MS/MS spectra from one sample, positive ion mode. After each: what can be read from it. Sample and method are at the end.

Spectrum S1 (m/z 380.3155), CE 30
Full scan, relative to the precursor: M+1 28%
67.0544 / 0.061 "C5H7+"
72.0808 / 0.937 "C4H10N+"
81.0698 / 0.079 "C6H9+"
83.0855 / 0.038
95.0855 / 0.090 "C7H11+"
109.1011 / 0.059 "C8H13+"
118.0862 / 1.000 "C5H12NO2+"
123.1171 / 0.040 "C9H15+"
245.2267 / 0.049 "C18H29+"
334.3096 / 0.077 "C22H40NO+ (CH2O2 lost)"
Assignment: C23H42NO3+; most likely C23H41NO3 as [M+H]+. No structure assigned. Class: Carboxylic acids and derivatives. Elutes at 6.6 min.

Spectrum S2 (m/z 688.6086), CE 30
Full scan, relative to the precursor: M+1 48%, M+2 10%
81.0698 / 0.096 "C6H9+"
83.0854 / 0.071 "C6H11+"
89.0597 / 0.163
95.0854 / 0.147 "C7H11+"
97.1011 / 0.073 "C7H13+"
109.1011 / 0.096 "C8H13+"
133.0860 / 0.092
239.2368 / 0.143 "C16H31O+"
305.2473 / 0.157 "C20H33O2+"
313.2735 / 1.000 "C19H37O3+"
Assignment: Tentative composition C40H82NO7+. Elutes at 6.7 min.

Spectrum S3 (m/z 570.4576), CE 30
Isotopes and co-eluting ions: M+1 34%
69.0334 / 0.023
71.0856 / 0.036
85.1011 / 0.040
87.0443 / 0.059 "C4H7O2+"
89.0597 / 1.000 "C4H9O2+"
130.0862 / 0.057
133.0859 / 0.706 "C6H13O3+"
177.1121 / 0.136 "C8H17O4+"
311.2943 / 0.086 "C20H39O2+"
371.2258 / 0.029
Assignment: C29H64NO9+; most likely C29H60O9 as [M+NH4]+. No structure assigned. Class: Organooxygen compounds. Elutes at 6.7 min.
Structure candidates for C29H60O9 [M+NH4]+, most likely first: CCCCCCCCCCCC(C)OCCOCCOCCOCCOCCOCCOCCOCCO 0.26; CCCCCCCCCCCCCOCCOCCOCCOCCOCCOCCOCCOCCO 0.14; CCCCCCCCCCC(CC)OCCOCCOCCOCCOCCOCCOCCOCCO (in silico) 0.04; CCCCCCC(CCCCCC)OCCOCCOCCOCCOCCOCCOCCOCCO (in silico) 0.03; not listed 0.53

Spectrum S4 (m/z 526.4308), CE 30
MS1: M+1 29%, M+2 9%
71.0854 / 0.057 "C5H11+"
85.1012 / 0.043 "C6H13+"
87.0441 / 0.045 "C4H7O2+"
89.0597 / 1.000
130.0863 / 0.041
133.0859 / 0.785
177.1121 / 0.157
283.1761 / 0.023
327.2007 / 0.078 "C14H31O8+"
Assignment: C27H60NO8+; most likely C27H56O8 as [M+NH4]+. No structure assigned. Class: Organooxygen compounds. Elutes at 6.7 min.
Structure candidates for C27H56O8 [M+NH4]+, most likely first: CCCCCCCCCCCCCOCCOCCOCCOCCOCCOCCOCCO 0.19; CCCCCCCCCCCC(C)OCCOCCOCCOCCOCCOCCOCCO (in silico) 0.10; not listed 0.71

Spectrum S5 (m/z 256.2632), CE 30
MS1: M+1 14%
57.0699 / 0.014 "C4H9+"
71.0856 / 0.010 "C5H11+"
74.0600 / 0.009 "C3H8NO+"
88.0756 / 0.043 "C4H10NO+"
100.0756 / 0.005 "C5H10NO+"
102.0913 / 0.029 "C5H12NO+"
116.1068 / 0.011 "C6H14NO+"
256.2632 / 1.000 "precursor"
Assignment: [M+H]+, C16H33NO, CCCCCCCCCCCCCCCC(N)=O, Palmitamide [level 2] Chain isomers are possible. Belongs to Fatty Acyls. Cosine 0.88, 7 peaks. Elutes at 6.7 min.

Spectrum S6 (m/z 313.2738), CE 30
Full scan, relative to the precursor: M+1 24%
57.0335 / 0.170 "C3H5O+"
57.0699 / 0.600 "C4H9+"
69.0700 / 0.107 "C5H9+"
71.0855 / 0.550 "C5H11+"
81.0699 / 0.173 "C6H9+"
83.0856 / 0.182 "C6H11+"
85.1012 / 0.363 "C6H13+"
95.0855 / 0.322 "C7H11+"
109.1011 / 0.182 "C8H13+"
313.2738 / 1.000 "precursor"
Assignment: Ion formula C19H37O3+; adduct and structure open. Class: Glycerolipids. Elutes at 6.8 min.

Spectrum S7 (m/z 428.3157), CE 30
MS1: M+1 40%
67.0542 / 0.036 "C5H7+"
81.0699 / 0.071 "C6H9+"
83.0855 / 0.026 "C6H11+"
95.0855 / 0.088 "C7H11+"
109.1012 / 0.046 "C8H13+"
120.0807 / 0.871 "C8H10N+"
123.1171 / 0.032 "C9H15+"
166.0862 / 1.000 "C9H12NO2+"
305.2466 / 0.025
382.3102 / 0.025 "C26H40NO+ (CH2O2 lost)"
Assignment: FA 18:2 amide of phenylalanine, C27H41NO3, [M+H]+ (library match). Belongs to N-acyl amide. Elutes at 6.8 min.

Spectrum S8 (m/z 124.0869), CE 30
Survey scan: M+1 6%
42.0338 / 0.026 "C2H4N+ (C4H6N2 lost)"
83.0604 / 0.011 "C4H7N2+ (C2H3N lost)"
124.0868 / 1.000 "precursor"
Assignment: Ion formula C6H10N3+; adduct and structure open. Elutes at 6.8 min.

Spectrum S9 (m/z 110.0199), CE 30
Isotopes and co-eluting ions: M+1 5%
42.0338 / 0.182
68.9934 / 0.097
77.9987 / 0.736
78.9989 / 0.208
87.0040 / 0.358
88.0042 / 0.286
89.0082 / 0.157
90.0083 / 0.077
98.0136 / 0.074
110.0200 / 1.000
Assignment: Unassigned. Elutes at 6.9 min.

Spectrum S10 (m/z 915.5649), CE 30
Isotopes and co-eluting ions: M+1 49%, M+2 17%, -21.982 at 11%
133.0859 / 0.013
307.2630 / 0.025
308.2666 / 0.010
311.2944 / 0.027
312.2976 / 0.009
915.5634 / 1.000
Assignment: Unknown. Elutes at 6.9 min.

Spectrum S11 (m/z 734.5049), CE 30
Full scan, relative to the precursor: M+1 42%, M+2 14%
81.0698 / 0.105 "C6H9+"
87.0440 / 0.074 "C4H7O2+"
89.0596 / 0.131 "C4H9O2+"
95.0855 / 0.132 "C7H11+"
99.0440 / 0.069 "C5H7O2+"
109.1011 / 0.069 "C8H13+"
111.0440 / 0.056 "C6H7O2+"
133.0859 / 0.073 "C6H13O3+"
155.0702 / 0.045 "C8H11O3+"
307.2629 / 1.000 "C20H35O2+"
Assignment: Tentative composition C38H72NO12+. Elutes at 7.0 min.

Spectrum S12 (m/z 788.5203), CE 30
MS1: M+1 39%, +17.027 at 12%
86.0964 / 0.006
89.0595 / 0.007
124.0866 / 0.011
125.0711 / 0.009
184.0730 / 0.156 "C5H15NO4P+"
185.0773 / 0.006
788.5199 / 1.000 "precursor"
Assignment: Precursor ion composition C45H75NO8P+; no structure assigned. Elutes at 7.0 min.

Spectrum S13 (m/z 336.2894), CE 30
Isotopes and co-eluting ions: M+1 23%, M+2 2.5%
69.0698 / 0.125 "C5H9+"
71.0855 / 0.206 "C5H11+"
81.0698 / 0.162 "C6H9+"
95.0856 / 0.168 "C7H11+"
99.0803 / 0.219 "C6H11O+"
109.1010 / 0.100 "C8H13+"
212.1639 / 0.131 "C12H22NO2+"
238.2164 / 1.000 "C15H28NO+ (C6H10O lost)"
291.2317 / 0.691 "C19H31O2+ (C2H7N lost)"
336.2889 / 0.864 "precursor"
Assignment: C21H38NO2+; most likely C21H37NO2 as [M+H]+. No structure assigned. Elutes at 7.1 min.

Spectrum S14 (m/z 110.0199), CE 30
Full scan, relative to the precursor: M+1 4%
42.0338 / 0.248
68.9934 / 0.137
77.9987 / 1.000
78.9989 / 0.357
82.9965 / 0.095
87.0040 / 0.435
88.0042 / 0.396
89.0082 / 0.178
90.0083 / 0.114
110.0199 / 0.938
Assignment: Unassigned. Elutes at 7.1 min.

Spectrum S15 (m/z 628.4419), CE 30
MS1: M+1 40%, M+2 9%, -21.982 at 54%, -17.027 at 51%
89.0597 / 0.163
97.1012 / 0.071 "C7H13+"
111.1168 / 0.060 "C8H15+"
133.0857 / 0.124
161.1324 / 0.360 "C12H17+"
229.1949 / 0.111 "C17H25+"
257.2261 / 1.000 "C19H29+"
258.2293 / 0.045
264.2685 / 0.040 "C18H34N+"
329.2473 / 0.680 "C22H33O2+"
Assignment: C34H62NO9+; most likely C34H58O9 as [M+NH4]+. No structure assigned. Class: Prenol lipids. Elutes at 7.1 min.
Structure candidates for C34H58O9 [M+NH4]+, most likely first: CC(C)C1=CC2=CCC3C(C)(C(=O)OCCOCCOCCOCCOCCOCCOCCO)CCCC3(C)C2CC1 (in silico) 0.17; not listed 0.83

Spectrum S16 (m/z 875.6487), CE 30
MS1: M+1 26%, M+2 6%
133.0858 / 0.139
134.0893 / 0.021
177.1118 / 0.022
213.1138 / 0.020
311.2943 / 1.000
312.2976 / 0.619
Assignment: Not annotated. Elutes at 7.1 min.

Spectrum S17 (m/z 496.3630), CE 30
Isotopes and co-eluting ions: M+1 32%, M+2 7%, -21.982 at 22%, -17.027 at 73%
89.0596 / 0.141
97.1010 / 0.056 "C7H13+"
111.1168 / 0.044 "C8H15+"
133.0859 / 0.093
161.1323 / 0.271 "C12H17+"
229.1949 / 0.101 "C17H25+"
257.2261 / 1.000 "C19H29+"
258.2302 / 0.039
329.2473 / 0.187
440.2058 / 0.033
Assignment: C28H50NO6+; most likely C28H46O6 as [M+NH4]+. No structure assigned. Class: Prenol lipids. Elutes at 7.1 min.
Structure candidates for C28H46O6 [M+NH4]+, most likely first: CC(C)C1=CC2=CCC3C(C)(C(=O)OCCOCCOCCOCCO)CCCC3(C)C2CC1 (in silico) 0.07; C=CC1(C)CCC2C(=CCC3C(C)(C(=O)OCCOCCOCCOCCO)CCCC23C)C1 (in silico) 0.06; not listed 0.87

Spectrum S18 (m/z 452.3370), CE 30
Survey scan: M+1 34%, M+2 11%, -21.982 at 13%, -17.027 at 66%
89.0597 / 0.148
97.1010 / 0.052 "C7H13+"
133.0859 / 0.132
161.1324 / 0.259 "C12H17+"
187.0364 / 0.052
229.1949 / 0.066 "C17H25+"
239.1488 / 0.060
257.2261 / 1.000 "C19H29+"
258.2297 / 0.033
329.2474 / 0.060
Assignment: C26H46NO5+; most likely C26H42O5 as [M+NH4]+. No structure assigned. Class: Prenol lipids. Elutes at 7.2 min.
Structure candidates for C26H42O5 [M+NH4]+, most likely first: CC(C)C1=CC2=C(CC1)C1(C)CCCC(C)(C(=O)OCCOCCOCCO)C1CC2 0.39; C=CC1(C)CCC2C(=CCC3C(C)(C(=O)OCCOCCOCCO)CCCC23C)C1 0.17; not listed 0.44

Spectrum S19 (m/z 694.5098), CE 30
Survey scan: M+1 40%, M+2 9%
81.0698 / 0.108 "C6H9+"
87.0440 / 0.031
89.0596 / 0.282 "C4H9O2+"
95.0854 / 0.117 "C7H11+"
109.1011 / 0.064 "C8H13+"
123.1168 / 0.038
133.0859 / 0.166 "C6H13O3+"
289.2525 / 0.038
307.2628 / 1.000 "C20H35O2+"
308.2667 / 0.030
Assignment: C36H72NO11+; most likely C36H68O11 as [M+NH4]+. No structure assigned. Class: Fatty Acyls. Elutes at 7.2 min.
Structure candidates for C36H68O11 [M+NH4]+, most likely first: CCCCCC=CCC=CCCCCCCCC(=O)OCCOCCOCCOCCOCCOCCOCCOCCOCCO (in silico) 0.22; not listed 0.78

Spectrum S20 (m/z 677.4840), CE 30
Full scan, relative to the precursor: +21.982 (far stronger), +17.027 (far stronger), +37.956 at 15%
81.0698 / 0.227 "C6H9+"
87.0441 / 0.063 "C4H7O2+"
89.0596 / 0.371 "C4H9O2+"
95.0855 / 0.235 "C7H11+"
109.1011 / 0.134 "C8H13+"
121.1011 / 0.049 "C9H13+"
123.1168 / 0.063 "C9H15+"
133.0860 / 0.186 "C6H13O3+"
307.2630 / 1.000 "C20H35O2+"
308.2672 / 0.053
Assignment: Ion formula C36H69O11+; adduct and structure open. Another ion of the same compound would help confirm this. Elutes at 7.2 min.

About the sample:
Species: Lacticaseibacillus casei
MS platform: Thermo Orbitrap Exploris 120
Treatment: hydrogen peroxide oxidative stress
Material: bacterial cells
Medium: MRS
Time: 2 hours
Dose: 1.5 mM
Method: positive ion mode, reversed phase
Genotype: evolved strain
Title: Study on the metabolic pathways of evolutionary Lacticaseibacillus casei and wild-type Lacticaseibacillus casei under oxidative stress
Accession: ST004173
